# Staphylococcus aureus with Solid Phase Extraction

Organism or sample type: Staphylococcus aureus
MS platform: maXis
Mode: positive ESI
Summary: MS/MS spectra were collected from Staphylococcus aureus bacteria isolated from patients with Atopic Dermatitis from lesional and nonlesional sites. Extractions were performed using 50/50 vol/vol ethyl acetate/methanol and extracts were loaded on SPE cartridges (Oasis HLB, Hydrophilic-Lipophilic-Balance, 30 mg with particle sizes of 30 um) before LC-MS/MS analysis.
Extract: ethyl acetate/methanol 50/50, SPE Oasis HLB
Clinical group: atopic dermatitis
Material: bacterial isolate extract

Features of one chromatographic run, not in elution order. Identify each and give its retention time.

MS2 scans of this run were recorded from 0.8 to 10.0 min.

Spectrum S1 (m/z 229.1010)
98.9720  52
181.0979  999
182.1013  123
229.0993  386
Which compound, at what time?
Ion C10H17N2O2S+, likely [M+H]+ of C10H16N2O2S; structure open. It comes off at 2.2 min.
Fragment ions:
  m/z 181.0979 C9H13N2O2+ (CH4S lost)
  m/z 229.0993 C10H17N2O2S+ (precursor)
Chance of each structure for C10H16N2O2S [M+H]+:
  cyclo(methionylpropyl), CSCCC1NC(=O)C2CCCN2C1=O: 0.29
  something else: 0.71

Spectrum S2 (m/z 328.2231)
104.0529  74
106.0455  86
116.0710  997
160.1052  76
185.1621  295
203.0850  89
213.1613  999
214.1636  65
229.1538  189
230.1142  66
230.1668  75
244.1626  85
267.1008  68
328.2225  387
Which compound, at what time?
Ion C16H30N3O4+, likely [M+H]+ of C16H29N3O4; structure open. Class: Carboxylic acids and derivatives. It comes off at 2.1 min.
Fragment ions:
  m/z 116.0710 C5H10NO2+
  m/z 185.1621 C10H21N2O+
  m/z 213.1613 C11H21N2O2+
  m/z 229.1538 C11H21N2O3+ (C5H9NO lost)
  m/z 230.1142 C9H16N3O4+ (C7H14 lost)
  m/z 230.1668 C14H20N3+ (C2H10O4 lost)
  m/z 244.1626 C11H22N3O3+ (C5H8O lost)
  m/z 328.2225 C16H30N3O4+ (precursor)
Chance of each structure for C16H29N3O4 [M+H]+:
  Val-Ile-Pro, CCC(C)C(NC(=O)C(N)C(C)C)C(=O)N1CCCC1C(=O)O: 0.04
  Val-Leu-Pro, CC(C)CC(NC(=O)C(N)C(C)C)C(=O)N1CCCC1C(=O)O: 0.04
  Ile-Val-Pro, CCC(C)C(N)C(=O)NC(C(=O)N1CCCC1C(=O)O)C(C)C: 0.03
  something else: 0.89

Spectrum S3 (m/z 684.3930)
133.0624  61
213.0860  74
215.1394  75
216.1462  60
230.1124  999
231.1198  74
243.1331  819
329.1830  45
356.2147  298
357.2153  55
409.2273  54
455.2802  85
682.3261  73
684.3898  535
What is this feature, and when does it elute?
Ion C31H54N7O10+, likely [M+H]+ of C31H53N7O10; structure open. Class: Carboxylic acids and derivatives. It comes off at 2.7 min.
Fragment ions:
  m/z 215.1394 C10H19N2O3+
  m/z 684.3898 C31H54N7O10+ (precursor)

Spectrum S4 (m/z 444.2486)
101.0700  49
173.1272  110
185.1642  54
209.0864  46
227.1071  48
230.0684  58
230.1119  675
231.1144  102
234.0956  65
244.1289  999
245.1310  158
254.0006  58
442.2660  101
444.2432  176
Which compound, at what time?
Ion C19H34N5O7+, likely [M+H]+ of C19H33N5O7; structure open. It comes off at 1.8 min.
Fragment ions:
  m/z 101.0700 C4H9N2O+
  m/z 173.1272 C8H17N2O2+
  m/z 185.1642 C10H21N2O+
  m/z 209.0864 C5H13N4O5+
  m/z 227.1071 C15H15O2+
  m/z 230.1119 C9H16N3O4+
  m/z 244.1289 C10H18N3O4+
  m/z 444.2432 C19H34N5O7+ (precursor)
Chance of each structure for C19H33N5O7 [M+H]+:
  CCC(C)C(NC(=O)C(N)CO)C(=O)N1CCCC1C(=O)NC(CCC(N)=O)C(=O)O (in silico): 0.09
  CC(C)CC(NC(=O)C(N)CO)C(=O)N1CCCC1C(=O)NC(CCC(N)=O)C(=O)O (in silico): 0.06
  something else: 0.85

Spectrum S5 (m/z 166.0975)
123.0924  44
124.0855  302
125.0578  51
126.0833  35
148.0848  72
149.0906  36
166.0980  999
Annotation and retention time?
Ion C8H12N3O+, likely [M+H]+ of C8H11N3O; structure open. It comes off at 9.9 min.
Fragment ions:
  m/z 123.0924 C7H11N2+ (HNCO lost)
  m/z 124.0855 C6H10N3+ (C2H2O lost)
  m/z 148.0848 C8H10N3+ (H2O lost)
  m/z 166.0980 C8H12N3O+ (precursor)

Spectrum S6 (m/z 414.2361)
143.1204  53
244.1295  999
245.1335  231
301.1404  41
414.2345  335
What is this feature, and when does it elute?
Ion C18H32N5O6+, likely [M+H]+ of C18H31N5O6; structure open. It comes off at 1.9 min.
Fragment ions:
  m/z 301.1404 C13H21N2O6+
  m/z 414.2345 C18H32N5O6+ (precursor)
Chance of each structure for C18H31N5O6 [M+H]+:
  CC(N)C(=O)NC(C(=O)N1CCCC1C(=O)NC(CCC(N)=O)C(=O)O)C(C)C (in silico): 0.06
  CCC(C)C(NC(=O)CN)C(=O)N1CCCC1C(=O)NC(CCC(N)=O)C(=O)O (in silico): 0.06
  CC(C)CC(NC(=O)CN)C(=O)N1CCCC1C(=O)NC(CCC(N)=O)C(=O)O (in silico): 0.04
  something else: 0.84

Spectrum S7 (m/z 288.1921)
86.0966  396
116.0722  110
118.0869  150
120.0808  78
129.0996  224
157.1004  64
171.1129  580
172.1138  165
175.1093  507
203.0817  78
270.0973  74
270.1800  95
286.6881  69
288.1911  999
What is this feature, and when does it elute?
Ion C13H26N3O4+, likely [M+H]+ of C13H25N3O4; structure open. It comes off at 2.2 min.
Fragment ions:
  m/z 86.0966 C5H12N+
  m/z 118.0869 C5H12NO2+
  m/z 120.0808 C8H10N+
  m/z 157.1004 C12H13+
  m/z 171.1129 C8H15N2O2+
  m/z 270.1800 C13H24N3O3+ (H2O lost)
  m/z 288.1911 C13H26N3O4+ (precursor)
Chance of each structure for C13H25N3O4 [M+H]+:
  Ile-Gly-Val, CCC(C)C(N)C(=O)NCC(=O)NC(C(=O)O)C(C)C: 0.05
  Leu-Gly-Val, CC(C)CC(N)C(=O)NCC(=O)NC(C(=O)O)C(C)C: 0.05
  something else: 0.90

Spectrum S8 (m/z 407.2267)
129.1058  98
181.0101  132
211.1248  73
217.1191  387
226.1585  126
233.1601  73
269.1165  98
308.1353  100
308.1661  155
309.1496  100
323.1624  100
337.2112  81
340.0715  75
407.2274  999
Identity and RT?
Ion C18H32N4NaO5+, likely [M+Na]+ of C18H32N4O5; structure open. Class: Polypeptides. Another ion of the same compound would help confirm this. It comes off at 2.4 min.
Fragment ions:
  m/z 226.1585 C16H20N+
  m/z 309.1496 C12H22N4NaO4+ (C6H10O lost)
  m/z 323.1624 C16H23N2O5+ (C2H9N2Na lost)
  m/z 407.2274 C18H32N4NaO5+ (precursor)

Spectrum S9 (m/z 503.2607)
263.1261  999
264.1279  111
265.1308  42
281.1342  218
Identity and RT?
Ion formula C26H40NaO8+; adduct and structure open. It comes off at 5.0 min.

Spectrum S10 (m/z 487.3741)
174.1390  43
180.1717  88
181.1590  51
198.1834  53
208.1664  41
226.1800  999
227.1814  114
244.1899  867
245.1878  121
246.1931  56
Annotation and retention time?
Ion formula C26H51N2O6+; adduct and structure open. It comes off at 4.1 min.
Fragment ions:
  m/z 181.1590 C12H21O+
  m/z 198.1834 C12H24NO+
  m/z 208.1664 C13H22NO+
  m/z 226.1800 C13H24NO2+
  m/z 244.1899 C13H26NO3+
